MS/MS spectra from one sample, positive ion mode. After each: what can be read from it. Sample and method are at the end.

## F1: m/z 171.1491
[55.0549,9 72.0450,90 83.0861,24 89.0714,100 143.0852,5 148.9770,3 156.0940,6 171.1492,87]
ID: Ion C9H19N2O+, likely [M+H]+ of C9H18N2O; structure open. Estimated probability 0.90. Retention time: 8.1 min.
Structure candidates for C9H18N2O [M+H]+, most likely first: 3-Cyclohexyl-1,1-dimethylurea, CN(C)C(=O)NC1CCCCC1 28%; none of these 72%
Fragment ions: m/z 171.1492 precursor; m/z 89.0714 C3H9N2O+; m/z 83.0861 C6H11+; m/z 72.0450 C3H6NO+; m/z 55.0549 C4H7+

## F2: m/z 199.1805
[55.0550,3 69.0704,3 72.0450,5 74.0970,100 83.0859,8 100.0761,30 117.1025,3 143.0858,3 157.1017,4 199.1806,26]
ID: Ion C11H23N2O+, likely [M+H]+ of C11H22N2O; structure open. Likely class: Organic carbonic acids and derivatives. Estimated probability 0.95. Retention time: 8.2 min.
Structure candidates for C11H22N2O [M+H]+, most likely first: 3-cyclohexyl-1,1-diethylurea, CCN(CC)C(=O)NC1CCCCC1 20%; none of these 80%
Fragment ions: m/z 199.1806 precursor; m/z 100.0761 C5H10NO+; m/z 83.0859 C6H11+; m/z 74.0970 C4H12N+; m/z 72.0450 C3H6NO+

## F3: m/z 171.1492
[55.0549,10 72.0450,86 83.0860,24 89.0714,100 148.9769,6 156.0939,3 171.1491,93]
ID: Ion C9H19N2O+, likely [M+H]+ of C9H18N2O; structure open. Estimated probability 0.91. Retention time: 8.2 min.
Structure candidates for C9H18N2O [M+H]+, most likely first: 3-Cyclohexyl-1,1-dimethylurea, CN(C)C(=O)NC1CCCCC1 28%; none of these 72%
Fragment ions: m/z 171.1491 precursor; m/z 89.0714 C3H9N2O+; m/z 83.0860 C6H11+; m/z 72.0450 C3H6NO+; m/z 55.0549 C4H7+

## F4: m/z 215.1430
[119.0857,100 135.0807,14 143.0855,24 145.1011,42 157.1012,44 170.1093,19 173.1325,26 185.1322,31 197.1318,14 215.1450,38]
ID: Ion formula C15H19O+; adduct and structure open. Estimated probability 1.00. Retention time: 8.3 min.
Fragment ions: m/z 215.1450 precursor; m/z 185.1322 C14H17+; m/z 173.1325 C13H17+; m/z 170.1093 C13H14+•; m/z 157.1012 C12H13+; m/z 145.1011 C11H13+; m/z 143.0855 C11H11+; m/z 135.0807 C9H11O+; m/z 119.0857 C9H11+

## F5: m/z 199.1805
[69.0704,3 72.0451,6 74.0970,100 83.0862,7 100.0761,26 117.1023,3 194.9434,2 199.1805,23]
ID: Ion C11H23N2O+, likely [M+H]+ of C11H22N2O; structure open. Likely class: Organic carbonic acids and derivatives. Estimated probability 0.96. Retention time: 8.3 min.
Structure candidates for C11H22N2O [M+H]+, most likely first: 3-cyclohexyl-1,1-diethylurea, CCN(CC)C(=O)NC1CCCCC1 20%; none of these 80%
Fragment ions: m/z 199.1805 precursor; m/z 100.0761 C5H10NO+; m/z 83.0862 C6H11+; m/z 74.0970 C4H12N+; m/z 72.0451 C3H6NO+

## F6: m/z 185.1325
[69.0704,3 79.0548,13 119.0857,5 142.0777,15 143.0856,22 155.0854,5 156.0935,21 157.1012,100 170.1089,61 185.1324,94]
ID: Ion formula C14H17+; adduct and structure open. Estimated probability 1.00. Retention time: 8.3 min.
Fragment ions: m/z 185.1324 precursor; m/z 170.1089 C13H14+•; m/z 157.1012 C12H13+; m/z 156.0935 C12H12+•; m/z 155.0854 C12H11+; m/z 143.0856 C11H11+; m/z 142.0777 C11H10+•; m/z 119.0857 C9H11+; m/z 79.0548 C6H7+

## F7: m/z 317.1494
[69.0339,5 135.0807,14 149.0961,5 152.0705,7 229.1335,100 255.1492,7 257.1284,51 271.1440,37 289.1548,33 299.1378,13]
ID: Ion C17H21N2O4+, likely [M+H]+ of C17H20N2O4; structure open. Likely class: Tetrapyrroles and derivatives. Estimated probability 0.85. Retention time: 8.3 min.
Structure candidates for C17H20N2O4 [M+H]+, most likely first: CCC1=C(C)C(=O)NC1=Cc1[nH]c(C=O)c(CCC(=O)O)c1C (in silico) 11%; CCC1=C(C)C(=Cc2[nH]c(C=O)c(CCC(=O)O)c2C)NC1=O (in silico) 5%; none of these 84%
Fragment ions: m/z 289.1548 C16H21N2O3+; m/z 271.1440 C16H19N2O2+; m/z 257.1284 C15H17N2O2+; m/z 255.1492 C16H19N2O+; m/z 229.1335 C14H17N2O+; m/z 152.0705 C8H10NO2+; m/z 149.0961 C10H13O+; m/z 135.0807 C9H11O+; m/z 69.0339 C4H5O+

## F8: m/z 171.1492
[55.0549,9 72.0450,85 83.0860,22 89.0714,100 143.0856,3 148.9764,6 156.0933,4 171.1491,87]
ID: Ion C9H19N2O+, likely [M+H]+ of C9H18N2O; structure open. Estimated probability 0.90. Retention time: 8.3 min.
Structure candidates for C9H18N2O [M+H]+, most likely first: 3-Cyclohexyl-1,1-dimethylurea, CN(C)C(=O)NC1CCCCC1 28%; none of these 72%
Fragment ions: m/z 171.1491 precursor; m/z 89.0714 C3H9N2O+; m/z 83.0860 C6H11+; m/z 72.0450 C3H6NO+; m/z 55.0549 C4H7+

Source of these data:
Species: Synechocystis sp. PCC 6803 substr. GT-T
Mass spectrometer: Q Exactive HF
Extract: solid phase extraction
Material: culture supernatant
Setting: shaking flask culture
Project: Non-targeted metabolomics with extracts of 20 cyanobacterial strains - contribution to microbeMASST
